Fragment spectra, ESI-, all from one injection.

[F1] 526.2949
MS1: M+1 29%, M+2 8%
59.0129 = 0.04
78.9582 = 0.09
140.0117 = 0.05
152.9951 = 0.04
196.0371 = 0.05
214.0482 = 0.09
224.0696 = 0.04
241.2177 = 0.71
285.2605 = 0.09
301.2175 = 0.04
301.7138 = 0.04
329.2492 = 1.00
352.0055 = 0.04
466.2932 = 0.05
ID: Fragments are those of a lysophosphatidylethanolamine. Mass fits LPE 22:5, C27H46NO7P, as [M-H]-. Retention time: 2.7 min.
Peak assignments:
- 329.2492 = C22H33O2-
- 285.2605 = C21H33-
- 241.2177 = C15H29O2-
- 140.0117 = C2H7NO4P-

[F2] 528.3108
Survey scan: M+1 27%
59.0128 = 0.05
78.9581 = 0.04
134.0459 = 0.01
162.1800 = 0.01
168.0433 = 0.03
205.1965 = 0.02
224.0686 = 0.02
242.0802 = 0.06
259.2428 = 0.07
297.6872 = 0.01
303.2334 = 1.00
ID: C27H47NO7P-; most likely C27H48NO7P as [M-H]-. No structure assigned. Class: Glycerophospholipids. (p = 0.99). Retention time: 2.3 min.
Peak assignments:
- 303.2334 = C20H31O2-
- 242.0802 = C7H17NO6P-

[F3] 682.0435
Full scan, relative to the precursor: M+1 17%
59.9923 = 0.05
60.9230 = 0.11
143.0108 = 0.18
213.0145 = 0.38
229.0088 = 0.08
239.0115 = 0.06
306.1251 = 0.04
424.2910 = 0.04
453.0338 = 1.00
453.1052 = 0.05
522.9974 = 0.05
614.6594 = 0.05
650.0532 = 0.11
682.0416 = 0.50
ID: No confident match or formula. Retention time: 2.4 min.

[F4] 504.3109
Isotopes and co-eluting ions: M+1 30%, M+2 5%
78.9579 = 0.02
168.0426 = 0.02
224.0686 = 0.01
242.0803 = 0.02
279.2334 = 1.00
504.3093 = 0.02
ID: C25H47NO7P-; most likely C25H48NO7P as [M-H]-. No structure assigned. Class: Glycerophospholipids. (p = 0.99). Retention time: 2.5 min.
Peak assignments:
- 504.3093 = precursor
- 279.2334 = C18H31O2-
Possible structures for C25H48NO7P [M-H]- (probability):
- 0.13 CCCCCC=CCC=CCCCCCCCC(=O)OCC(O)COP(=O)(O)OCCN(C)C (in silico)
- 0.13 CCCCCC=CCC=CCCCCCCCC(=O)OC(CO)COP(=O)(O)OCCN(C)C
- 0.74 not listed

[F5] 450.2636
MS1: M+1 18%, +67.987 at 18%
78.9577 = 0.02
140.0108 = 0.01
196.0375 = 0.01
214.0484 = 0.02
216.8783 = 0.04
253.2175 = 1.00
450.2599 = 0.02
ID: Level 3: LPE 16:1 | C21H42NO7P | [M-H]-. Retention time: 2.5 min.
Peak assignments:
- 450.2599 = precursor
- 253.2175 = C16H29O2-

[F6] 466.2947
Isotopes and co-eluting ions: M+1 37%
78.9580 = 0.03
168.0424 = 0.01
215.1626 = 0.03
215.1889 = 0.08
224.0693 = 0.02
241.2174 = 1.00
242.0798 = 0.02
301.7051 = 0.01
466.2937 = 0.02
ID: C22H45NO7P-; most likely C22H46NO7P as [M-H]-. No structure assigned. Class: Glycerophospholipids. (p = 0.99). Retention time: 2.6 min.
Peak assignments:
- 466.2937 = precursor
- 241.2174 = C15H29O2-
Possible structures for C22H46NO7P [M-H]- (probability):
- 0.14 CCCCCCCCCCCCCCC(=O)OCC(O)COP(=O)(O)OCCN(C)C (in silico)
- 0.04 CC(C)CCCCCCCCCC(C)C(=O)OCC(O)COP(=O)(O)OCCN(C)C
- 0.82 not listed

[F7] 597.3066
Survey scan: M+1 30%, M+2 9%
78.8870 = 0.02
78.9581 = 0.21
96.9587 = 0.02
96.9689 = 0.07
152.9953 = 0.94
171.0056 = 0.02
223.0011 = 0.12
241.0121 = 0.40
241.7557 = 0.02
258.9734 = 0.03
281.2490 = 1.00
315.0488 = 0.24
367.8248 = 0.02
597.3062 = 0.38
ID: Fragments are those of a lysophosphatidylinositol. Mass fits LPI 18:1, C27H51O12P, as [M-H]-. Retention time: 2.8 min.
Peak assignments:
- 597.3062 = precursor
- 315.0488 = C9H16O10P-
- 281.2490 = C18H33O2-
- 241.0121 = C6H10O8P-

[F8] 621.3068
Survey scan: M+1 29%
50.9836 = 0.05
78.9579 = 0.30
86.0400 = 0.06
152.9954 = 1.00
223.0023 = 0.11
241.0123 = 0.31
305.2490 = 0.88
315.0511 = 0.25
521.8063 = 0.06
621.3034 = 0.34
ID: Level 3: LPI 20:3 | C29H51O12P | [M-H]-. Retention time: 2.4 min.
Peak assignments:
- 621.3034 = precursor
- 305.2490 = C20H33O2-
- 241.0123 = C6H10O8P-
- 223.0023 = C6H8O7P-

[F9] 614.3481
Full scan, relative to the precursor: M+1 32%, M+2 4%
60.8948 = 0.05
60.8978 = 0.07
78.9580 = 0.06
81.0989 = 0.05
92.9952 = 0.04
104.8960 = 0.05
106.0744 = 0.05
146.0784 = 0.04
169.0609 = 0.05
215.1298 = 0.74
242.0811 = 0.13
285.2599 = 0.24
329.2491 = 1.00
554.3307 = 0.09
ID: Level 3: LPC 22:5 | C30H52NO7P | [M+HCOO]-. Retention time: 2.8 min.
Peak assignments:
- 329.2491 = C22H33O2-
- 285.2599 = C21H33-
- 242.0811 = C7H17NO6P-
- 215.1298 = C11H19O4-

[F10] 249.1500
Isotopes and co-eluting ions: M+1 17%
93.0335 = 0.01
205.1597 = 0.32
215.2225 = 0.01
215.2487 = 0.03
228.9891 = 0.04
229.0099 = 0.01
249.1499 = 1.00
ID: C15H21O3-; most likely C15H22O3 as [M-H]-. No structure assigned. (p = 0.99). Retention time: 2.4 min.
Peak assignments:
- 249.1499 = precursor
- 205.1597 = C14H21O- loss of CO2

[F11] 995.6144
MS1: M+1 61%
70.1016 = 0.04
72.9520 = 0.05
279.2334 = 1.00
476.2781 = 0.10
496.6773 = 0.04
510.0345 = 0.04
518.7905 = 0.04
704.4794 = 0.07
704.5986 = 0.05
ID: Unassigned. Retention time: 2.5 min.

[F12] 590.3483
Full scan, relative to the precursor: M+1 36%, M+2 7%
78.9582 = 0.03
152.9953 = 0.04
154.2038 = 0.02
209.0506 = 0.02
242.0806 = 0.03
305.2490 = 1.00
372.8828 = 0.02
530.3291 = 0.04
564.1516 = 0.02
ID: Fragments are those of a lysophosphatidylcholine. Mass fits LPC 20:3, C28H52NO7P, as [M+HCOO]-. Retention time: 2.8 min.
Peak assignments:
- 530.3291 = C27H49NO7P- loss of C2H4O2
- 305.2490 = C20H33O2-

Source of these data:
Species: Danio rerio
Acquired on: Thermo Q Exactive HF-X Orbitrap
Sample metadata: time: 4 weeks; genotype: tango2 mutant; material: muscle; method: reversed phase C18, positive/negative switching, lipidomics; chromatography: Reversed phase; ACQUITY UPLC BEH C18 (100 x 2.1mm,1.7um)
Title: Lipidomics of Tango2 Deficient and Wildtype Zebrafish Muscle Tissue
